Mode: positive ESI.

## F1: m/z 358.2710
86.097 [100] = C5H12N+ | 199.181 [40] = C11H23N2O+ | 120.081 [23] | 110.070 [11] | 313.154 [11] | 87.101 [10] | 84.080 [8] = C5H10N+ | 245.186 [8] = C12H25N2O3+ | 130.066 [7] = C9H8N+ | 246.092 [7] | 159.093 [7] | 297.125 [7] | 240.096 [5] | 247.101 [5] | 259.079 [4] | 157.077 [4] = C10H9N2+ | 84.045 [4] = C4H6NO+ | 157.100 [4]
Which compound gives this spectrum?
Ion C18H36N3O4+, likely [M+H]+ of C18H35N3O4; structure open. Observed at 227 s.

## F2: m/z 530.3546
215.139 [100] = C10H19N2O3+ | 187.145 [84] = C9H19N2O2+ | 86.097 [39] = C5H12N+ | 120.080 [24] | 199.180 [21] | 201.124 [19] = C9H17N2O3+ | 136.076 [17] = C8H10NO+ | 227.176 [17] = C12H23N2O2+ | 143.118 [16] = C7H15N2O+ | 229.118 [15] = C8H15N5O3+• | 173.129 [15] = C8H17N2O2+ | 187.110 [13] = C11H13N3+• | 328.225 [13] | 188.149 [13] | 229.155 [11] = C11H21N2O3+ | 110.072 [11] = C5H8N3+ | 159.092 [11] = C10H11N2+ | 203.140 [10] = C9H19N2O3+
Which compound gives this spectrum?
Ion C25H48N5O7+, likely [M+H]+ of C25H47N5O7; structure open. Observed at 229 s.

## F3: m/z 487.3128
86.097 [100] = C5H12N+ | 243.135 [73] = C11H19N2O4+ | 215.140 [65] = C10H19N2O3+ | 120.081 [38] | 110.072 [30] = C5H8N3+ | 136.075 [23] = C8H10NO+ | 242.149 [20] | 70.066 [19] = C4H8N+ | 159.094 [18] | 197.129 [18] = C10H17N2O2+ | 245.185 [14] | 84.044 [13] = C4H6NO+ | 199.182 [13] = C11H23N2O+ | 173.130 [12] | 175.120 [12] = C6H15N4O2+ | 244.138 [11] | 227.175 [10] = C12H23N2O2+ | 72.079 [10]
Which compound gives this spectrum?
Ion C23H43N4O7+, likely [M+H]+ of C23H42N4O7; structure open. Observed at 240 s.

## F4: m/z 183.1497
72.081 [100] = C4H10N+ | 156.977 [11] | 176.981 [11] | 174.983 [10] | 97.967 [10]
Identity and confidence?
Ion C10H19N2O+, likely [M+H]+ of C10H18N2O; structure open. Observed at 248 s.

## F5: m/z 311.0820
156.077 [100] = C6H10N3O2+ | 156.012 [40] = C6H6NO2S+ | 108.045 [39] = C6H6NO+ | 92.049 [25] = C6H6N+ | 311.082 [16] = C12H15N4O4S+ precursor | 154.062 [10] = C6H8N3O2+ | 155.069 [10] | 173.060 [9] | 245.104 [9] = C12H13N4O2+ (H2O2S lost) | 218.024 [7] = C6H8N3O4S+ (C6H7N lost) | 157.080 [6] | 230.079 [5] | 141.054 [4] = C7H9O3+ | 127.052 [4] | 110.062 [4] | 109.048 [3] | 125.060 [3] = C7H9O2+ | 157.017 [2]
Annotation?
Sulfadimethoxine, C12H14N4O4S, [M+H]+, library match (level 2). SMILES COc1cc(NS(=O)(=O)c2ccc(N)cc2)nc(OC)n1 Ambiguous: Sulfadoxine (COc1ncnc(NS(=O)(=O)c2ccc(N)cc2)c1OC) fits too. Observed at 256 s.

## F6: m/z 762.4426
261.161 [100] = C15H21N2O2+ | 243.135 [45] | 233.165 [37] = C14H21N2O+ | 260.161 [34] = C11H22N3O4+ | 503.287 [28] | 371.194 [27] = C16H27N4O6+ | 242.151 [27] = C11H20N3O3+ | 374.244 [27] = C21H32N3O3+ | 762.439 [22] = C37H60N7O10+ precursor | 240.100 [20] = C11H10N7+ | 631.346 [19] = C31H47N6O8+ | 86.097 [17] = C5H12N+ | 389.205 [15] | 120.081 [15] | 262.164 [13] | 390.206 [13] | 372.187 [13] = C14H30NO10+ | 258.110 [12]
Best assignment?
Ion C37H60N7O10+, likely [M+H]+ of C37H59N7O10; structure open. Observed at 257 s.

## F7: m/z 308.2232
308.223 [100] = C18H30NO3+ precursor | 290.213 [68] = C18H28NO2+ (H2O lost) | 179.131 [11] = C11H17NO+• | 262.218 [10] = C17H28NO+ (CH2O2 lost) | 291.215 [9] | 263.081 [7] | 136.076 [7] = C8H10NO+ | 192.139 [6] = C12H18NO+ | 123.068 [4] | 122.059 [3] | 137.082 [2] | 178.121 [2] | 150.089 [2] | 124.073 [2] | 149.083 [2] | 263.221 [2] | 206.086 [2] | 292.222 [1]
Best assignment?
Ion C18H30NO3+, likely [M+H]+ of C18H29NO3; structure open. Class: Pyridines and derivatives. Observed at 272 s.

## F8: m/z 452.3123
452.313 [100] = C24H42N3O5+ precursor | 110.072 [47] = C5H8N3+ | 156.077 [41] = C6H10N3O2+ | 406.308 [29] = C23H40N3O3+ (CH2O2 lost) | 407.307 [7] | 450.298 [4] | 408.317 [4] | 83.061 [3] = C4H7N2+ | 140.070 [3] | 95.060 [3] = C5H7N2+ | 112.088 [2] = C5H10N3+ | 111.074 [2] | 157.080 [2] | 93.046 [2] | 139.051 [2] | 111.056 [2] | 434.299 [2] | 120.081 [1]
What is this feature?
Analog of FA 18:2 amide of histidine; mass difference +34.0055, +H2O2. So [M+H]+ of C24H41N3O5. Suggests two hydroxyls across a double bond. The link is tentative. Observed at 277 s.

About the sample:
Organism: Mus musculus
Acquired on: maXis
Study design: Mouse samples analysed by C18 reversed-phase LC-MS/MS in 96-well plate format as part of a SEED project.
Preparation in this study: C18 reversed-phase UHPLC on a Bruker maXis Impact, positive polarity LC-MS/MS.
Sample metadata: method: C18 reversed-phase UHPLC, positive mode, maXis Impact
Dataset: SEED - select analysis files
Tags: SEED
